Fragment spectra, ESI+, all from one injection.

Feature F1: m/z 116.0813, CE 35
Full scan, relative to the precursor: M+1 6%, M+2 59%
98.071	999	C4H8N3+ loss of H2O
116.081	816	C4H10N3O+ precursor
72.055	220
60.055	206
57.033	153	C3H5O+ loss of CH5N3
70.065	91
56.049	89	C3H6N+ loss of CH4N2O
74.060	73
69.044	67	C3H5N2+ loss of CH5NO
55.029	24
98.096	21
50.918	20
73.892	20
Annotation?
Likely formula C4H9N3O ([M+H]+, ion C4H10N3O+). It comes off at 7.3 min.
Possible structures for C4H9N3O [M+H]+ (probability): 2-amino-1,4,5,6-tetrahydropyrimidin-6-ol, NC1=NCCC(O)N1, p=0.34 | 2-(3-oxopropyl)guanidine, NC(N)=NCCC=O, p=0.04 | other, p=0.62

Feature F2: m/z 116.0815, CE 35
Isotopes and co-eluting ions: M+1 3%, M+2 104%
98.071	999	C4H8N3+ loss of H2O
116.081	792	C4H10N3O+ precursor
72.055	202
60.055	184
57.033	184	C3H5O+ loss of CH5N3
56.049	112	C3H6N+ loss of CH4N2O
70.065	107
98.096	61
74.060	51
51.930	39
84.032	36
54.896	34
63.037	33
Identity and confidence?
Likely formula C4H9N3O ([M+H]+, ion C4H10N3O+). It comes off at 7.1 min.
Possible structures for C4H9N3O [M+H]+ (probability): 2-amino-1,4,5,6-tetrahydropyrimidin-6-ol, NC1=NCCC(O)N1, p=0.34 | 2-(3-oxopropyl)guanidine, NC(N)=NCCC=O, p=0.04 | other, p=0.62

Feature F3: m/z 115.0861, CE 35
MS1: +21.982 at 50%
115.086	999	C5H11N2O+ precursor
97.075	476	C5H9N2+ loss of H2O
72.080	313	C4H10N+ loss of HNCO
70.065	233	C4H8N+ loss of CH3NO
What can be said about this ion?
Likely formula C5H10N2O ([M+H]+, ion C5H11N2O+). It comes off at 7.3 min.

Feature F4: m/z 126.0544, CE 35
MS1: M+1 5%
126.054	999	C6H8NO2+ precursor
81.033	89	C5H5O+ loss of CH3NO
80.049	87	C5H6N+ loss of CH2O2
56.049	83	C3H6N+ loss of C3H2O2
53.038	76	C4H5+ loss of C2H3NO2
71.012	62	C3H3O2+ loss of C3H5N
54.034	53	C3H4N+ loss of C3H4O2
84.959	50
108.044	47	C6H6NO+ loss of H2O
56.964	37
55.054	37	C4H7+ loss of C2HNO2
57.934	26
70.065	23	C4H8N+ loss of C2O2
98.060	22	C5H8NO+ loss of CO
92.975	19
57.033	19	C3H5O+ loss of C3H3NO
55.017	18	C3H3O+ loss of C3H5NO
Best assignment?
Likely formula C6H7NO2 ([M+H]+, ion C6H8NO2+). It comes off at 7.1 min.
Possible structures for C6H7NO2 [M+H]+ (probability): 2-methyl-4H-1,4-oxazepin-5-one, CC1=CNC(=O)C=CO1, p=0.06 | Cc1occc(=O)c1N (in silico), p=0.04 | Cc1c(N)occc1=O (in silico), p=0.03 | other, p=0.87

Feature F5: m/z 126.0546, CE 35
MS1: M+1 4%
126.054	999	C6H8NO2+ precursor
53.038	93	C4H5+ loss of C2H3NO2
81.033	83	C5H5O+ loss of CH3NO
56.049	79	C3H6N+ loss of C3H2O2
80.049	62	C5H6N+ loss of CH2O2
71.012	55	C3H3O2+ loss of C3H5N
84.959	53
54.034	44	C3H4N+ loss of C3H4O2
56.964	42
108.044	39	C6H6NO+ loss of H2O
70.065	34	C4H8N+ loss of C2O2
109.028	31	C6H5O2+ loss of NH3
57.033	24	C3H5O+ loss of C3H3NO
102.970	18
55.018	17	C3H3O+ loss of C3H5NO
98.035	17
98.060	16	C5H8NO+ loss of CO
68.997	16	C3HO2+ loss of C3H7N
98.128	15
50.978	13
Identity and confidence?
Likely formula C6H7NO2 ([M+H]+, ion C6H8NO2+). It comes off at 6.8 min.
Possible structures for C6H7NO2 [M+H]+ (probability): 2-methyl-4H-1,4-oxazepin-5-one, CC1=CNC(=O)C=CO1, p=0.06 | Cc1occc(=O)c1N (in silico), p=0.04 | Cc1c(N)occc1=O (in silico), p=0.03 | other, p=0.87

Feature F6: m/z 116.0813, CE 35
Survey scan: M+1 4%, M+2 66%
98.071	999	C4H8N3+ loss of H2O
116.081	873	C4H10N3O+ precursor
60.055	203
72.055	155
57.033	144	C3H5O+ loss of CH5N3
56.049	98	C3H6N+ loss of CH4N2O
70.065	98
74.060	68	C3H8NO+ loss of CH2N2
69.044	54
55.029	51
57.045	30	C2H5N2+ loss of C2H5NO
99.055	23	C4H7N2O+ loss of NH3
106.962	20
Which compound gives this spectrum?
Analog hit: 3-Guanidinopropionic acid | N=C(N)NCCC(=O)O | [M+H]+ | delta -15.9949 | -O. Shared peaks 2, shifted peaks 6. Ion C4H10N3O+, neutral C4H9N3O. The scaffold is a hypothesis. It comes off at 7.2 min.

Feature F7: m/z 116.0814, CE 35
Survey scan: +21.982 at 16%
98.071	999	C4H8N3+ loss of H2O
116.081	828	C4H10N3O+ precursor
72.055	251
70.065	228
57.033	159	C3H5O+ loss of CH5N3
60.055	141
73.052	74
69.044	72	C3H5N2+ loss of CH5NO
Identity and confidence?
Likely formula C4H9N3O ([M+H]+, ion C4H10N3O+). It comes off at 7.1 min.
Possible structures for C4H9N3O [M+H]+ (probability): 2-amino-1,4,5,6-tetrahydropyrimidin-6-ol, NC1=NCCC(O)N1, p=0.34 | 2-(3-oxopropyl)guanidine, NC(N)=NCCC=O, p=0.04 | other, p=0.62

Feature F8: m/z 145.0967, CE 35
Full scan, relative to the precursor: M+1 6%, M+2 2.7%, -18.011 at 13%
86.060	999	C4H8NO+ loss of C2H5NO
87.044	755	C4H7O2+ loss of C2H6N2
87.063	444
62.929	159
104.070	133	C4H10NO2+ loss of C2H3N
69.033	114	C4H5O+ loss of C2H8N2O
60.055	109
128.081	108
118.967	75
52.989	64
133.878	57
111.055	56	C5H7N2O+ loss of CH6O
68.888	54
139.029	54
What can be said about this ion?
Likely formula C6H12N2O2 ([M+H]+, ion C6H13N2O2+). Likely class: Carboxylic acids and derivatives. It comes off at 7.3 min.
Possible structures for C6H12N2O2 [M+H]+ (probability): CC(N)=NCCCC(=O)O (in silico), p=0.22 | other, p=0.78

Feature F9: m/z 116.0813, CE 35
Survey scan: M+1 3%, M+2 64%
98.071	999	C4H8N3+ loss of H2O
116.081	735	C4H10N3O+ precursor
72.055	171
60.055	158
57.033	153	C3H5O+ loss of CH5N3
56.049	86	C3H6N+ loss of CH4N2O
70.065	84
74.060	67	C3H8NO+ loss of CH2N2
69.044	63
55.029	40
98.096	33
99.055	30	C4H7N2O+ loss of NH3
Which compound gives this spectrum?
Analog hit: 3-Guanidinopropionic acid | N=C(N)NCCC(=O)O | [M+H]+ | delta -15.9949 | -O. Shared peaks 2, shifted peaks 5. Formula C4H9N3O, [M+H]+. The formula is firmer than the structure. It comes off at 7.2 min.

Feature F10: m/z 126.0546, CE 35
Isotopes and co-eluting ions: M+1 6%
126.054	999	C6H8NO2+ precursor
81.033	95	C5H5O+ loss of CH3NO
53.038	76	C4H5+ loss of C2H3NO2
56.049	72	C3H6N+ loss of C3H2O2
80.049	69	C5H6N+ loss of CH2O2
71.012	50	C3H3O2+ loss of C3H5N
54.034	41	C3H4N+ loss of C3H4O2
109.028	39	C6H5O2+ loss of NH3
84.959	38
108.044	38	C6H6NO+ loss of H2O
70.065	30	C4H8N+ loss of C2O2
68.997	29	C3HO2+ loss of C3H7N
56.965	26
55.018	18	C3H3O+ loss of C3H5NO
57.935	17
Annotation?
Likely formula C6H7NO2 ([M+H]+, ion C6H8NO2+). It comes off at 6.9 min.
Possible structures for C6H7NO2 [M+H]+ (probability): 2-methyl-4H-1,4-oxazepin-5-one, CC1=CNC(=O)C=CO1, p=0.06 | Cc1occc(=O)c1N (in silico), p=0.04 | Cc1c(N)occc1=O (in silico), p=0.03 | other, p=0.87

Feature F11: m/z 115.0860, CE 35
115.086	999	C5H11N2O+ precursor
97.075	791	C5H9N2+ loss of H2O
72.080	302	C4H10N+ loss of HNCO
70.065	265	C4H8N+ loss of CH3NO
54.034	251	C3H4N+ loss of C2H7NO
70.991	204
73.975	189
Annotation?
Likely formula C5H10N2O ([M+H]+, ion C5H11N2O+). It comes off at 7.3 min.

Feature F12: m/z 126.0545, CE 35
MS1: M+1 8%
126.054	999	C6H8NO2+ precursor
53.038	84	C4H5+ loss of C2H3NO2
81.033	74	C5H5O+ loss of CH3NO
71.012	67	C3H3O2+ loss of C3H5N
56.049	59	C3H6N+ loss of C3H2O2
80.049	57	C5H6N+ loss of CH2O2
84.959	56
108.044	51	C6H6NO+ loss of H2O
56.964	49
55.054	36	C4H7+ loss of C2HNO2
54.033	33	C3H4N+ loss of C3H4O2
56.919	21
What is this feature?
Likely formula C6H7NO2 ([M+H]+, ion C6H8NO2+). It comes off at 6.9 min.
Possible structures for C6H7NO2 [M+H]+ (probability): 2-methyl-4H-1,4-oxazepin-5-one, CC1=CNC(=O)C=CO1, p=0.05 | Cc1c[nH]c(=O)cc1O, p=0.04 | 4-hydroxy-3-methyl-1H-pyridin-2-one, Cc1c(O)cc[nH]c1=O, p=0.03 | other, p=0.88

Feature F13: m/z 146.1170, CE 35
86.096	999	C5H12N+ loss of C2H4O2
87.063	365
86.060	205	C4H8NO+ loss of C3H8O
146.117	191	C7H16NO2+ precursor
58.065	129	C3H8N+ loss of C4H8O2
62.929	93
104.089	58
52.918	44
118.967	38
52.919	38
135.901	38
Which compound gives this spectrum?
Ion formula C7H16NO2+; adduct and structure open. Likely class: Carboxylic acids and derivatives. It comes off at 6.9 min.

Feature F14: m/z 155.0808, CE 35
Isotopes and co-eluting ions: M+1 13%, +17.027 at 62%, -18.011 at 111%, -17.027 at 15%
95.060	999	C5H7N2+ loss of C2H4O2
137.070	787	C7H9N2O+ loss of H2O
155.081	286	C7H11N2O2+ precursor
109.076	111	C6H9N2+ loss of CH2O2
114.042	111
134.140	106
140.825	105
52.976	104
Best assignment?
Likely formula C7H10N2O2 ([M+H]+, ion C7H11N2O2+). It comes off at 6.9 min.
Possible structures for C7H10N2O2 [M+H]+ (probability): 3-(1-methylimidazol-4-yl)propanoic acid, Cn1cnc(CCC(=O)O)c1, p=0.23 | other, p=0.77

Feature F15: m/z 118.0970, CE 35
58.065	999	C3H8N+ loss of CH4N2O
59.073	511
72.080	186
73.084	143
76.075	125	C3H10NO+ loss of CH2N2
86.096	44
55.054	38
67.040	34
82.883	31
Annotation?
Ion formula C4H12N3O+; adduct and structure open. It comes off at 7.3 min.
Possible structures for C4H12N3O [M]+ (probability): (carbamoylamino)-trimethylazanium, C[N+](C)(C)NC(N)=O, p=0.30 | other, p=0.70

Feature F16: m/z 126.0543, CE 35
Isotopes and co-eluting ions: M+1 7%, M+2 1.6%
126.054	999	C6H8NO2+ precursor
53.038	119	C4H5+ loss of C2H3NO2
71.012	92	C3H3O2+ loss of C3H5N
81.033	75	C5H5O+ loss of CH3NO
84.959	67
56.049	67	C3H6N+ loss of C3H2O2
80.049	50	C5H6N+ loss of CH2O2
54.034	46	C3H4N+ loss of C3H4O2
56.965	43
57.033	39	C3H5O+ loss of C3H3NO
108.044	33	C6H6NO+ loss of H2O
55.054	30	C4H7+ loss of C2HNO2
70.065	29	C4H8N+ loss of C2O2
68.997	23	C3HO2+ loss of C3H7N
75.989	18
91.041	17	C6H5N+•
Which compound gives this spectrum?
Likely formula C6H7NO2 ([M+H]+, ion C6H8NO2+). It comes off at 7.0 min.
Possible structures for C6H7NO2 [M+H]+ (probability): 2-methyl-4H-1,4-oxazepin-5-one, CC1=CNC(=O)C=CO1, p=0.05 | 5-hydroxy-2-methyl-3H-pyridin-4-one, CC1=NC=C(O)C(=O)C1, p=0.04 | 5-hydroxy-6-methyl-3H-pyridin-4-one, CC1=C(O)C(=O)CC=N1, p=0.03 | other, p=0.88

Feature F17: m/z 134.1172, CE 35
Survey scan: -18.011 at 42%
134.117	999	C6H16NO2+ precursor
60.080	298	C3H10N+ loss of C3H6O2
75.044	164	C3H7O2+ loss of C3H9N
57.033	104	C3H5O+ loss of C3H11NO
104.903	67
80.042	57
Annotation?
Ion formula C6H16NO2+; adduct and structure open. It comes off at 7.0 min.
Possible structures for C6H16NO2 [M]+ (probability): 2,3-dihydroxypropyl(trimethyl)azanium, C[N+](C)(C)CC(O)CO, p=0.28 | 2-hydroperoxypropyl(trimethyl)azanium, CC(C[N+](C)(C)C)OO, p=0.06 | other, p=0.66

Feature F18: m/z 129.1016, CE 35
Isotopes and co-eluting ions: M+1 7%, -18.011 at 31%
72.080	999	C4H10N+ loss of C2H3NO
129.102	411	C6H13N2O+ precursor
84.080	85	C5H10N+ loss of CH3NO
57.044	54	C2H5N2+ loss of C4H8O
108.063	40
What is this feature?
Likely formula C6H12N2O ([M+H]+, ion C6H13N2O+). Likely class: Carboxylic acids and derivatives. It comes off at 7.2 min.

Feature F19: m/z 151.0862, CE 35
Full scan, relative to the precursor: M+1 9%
151.086	999	C8H11N2O+ precursor
95.060	160	C5H7N2+ loss of C3H4O
83.060	66	C4H7N2+ loss of C4H4O
133.075	55	C8H9N2+ loss of H2O
123.055	52	C6H7N2O+ loss of C2H4
92.049	40	C6H6N+ loss of C2H5NO
111.079	35	C7H11O+ loss of CN2
89.059	33
118.052	32	C7H6N2+•
Which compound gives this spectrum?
Ion formula C8H11N2O+; adduct and structure open. It comes off at 6.8 min.
Possible structures for C8H10N2O [M+H]+ (probability): 2-methyl-6,7-dihydro-5H-indazol-4-one, Cn1cc2c(n1)CCCC2=O, p=0.32 | 1-methyl-6,7-dihydro-5H-indazol-4-one, Cn1ncc2c1CCCC2=O, p=0.07 | other, p=0.61

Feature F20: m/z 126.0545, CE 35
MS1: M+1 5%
126.054	999	C6H8NO2+ precursor
71.012	84	C3H3O2+ loss of C3H5N
53.038	83	C4H5+ loss of C2H3NO2
81.033	78	C5H5O+ loss of CH3NO
84.959	65
108.044	62	C6H6NO+ loss of H2O
56.049	59	C3H6N+ loss of C3H2O2
56.964	54
80.049	53	C5H6N+ loss of CH2O2
54.034	37	C3H4N+ loss of C3H4O2
70.065	36	C4H8N+ loss of C2O2
109.028	27	C6H5O2+ loss of NH3
57.033	24	C3H5O+ loss of C3H3NO
55.054	23	C4H7+ loss of C2HNO2
102.970	21
60.046	16
74.874	15
67.998	14
Annotation?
Likely formula C6H7NO2 ([M+H]+, ion C6H8NO2+). It comes off at 7.0 min.
Possible structures for C6H7NO2 [M+H]+ (probability): 7-methyl-4H-1,4-oxazepin-5-one, CC1=CC(=O)NC=CO1, p=0.09 | 2-methyl-4H-1,4-oxazepin-5-one, CC1=CNC(=O)C=CO1, p=0.06 | Cc1occc(=O)c1N (in silico), p=0.04 | 2-methyl-1,4-oxazepin-6-ol, CC1=CN=CC(O)=CO1, p=0.03 | Cc1c(N)occc1=O (in silico), p=0.03 | other, p=0.75

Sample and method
Organism: Homo sapiens
MS platform: Obitrap ID-X Tribrid
Study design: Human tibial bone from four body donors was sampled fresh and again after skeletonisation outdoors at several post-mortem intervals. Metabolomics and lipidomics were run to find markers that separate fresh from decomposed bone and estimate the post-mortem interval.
This injection: time: 219 days post-mortem; decomposition stage: Skeletonised; material: tibial bone; method: HILIC, positive ESI, metabolomics; clinical group: deceased body donor
Study: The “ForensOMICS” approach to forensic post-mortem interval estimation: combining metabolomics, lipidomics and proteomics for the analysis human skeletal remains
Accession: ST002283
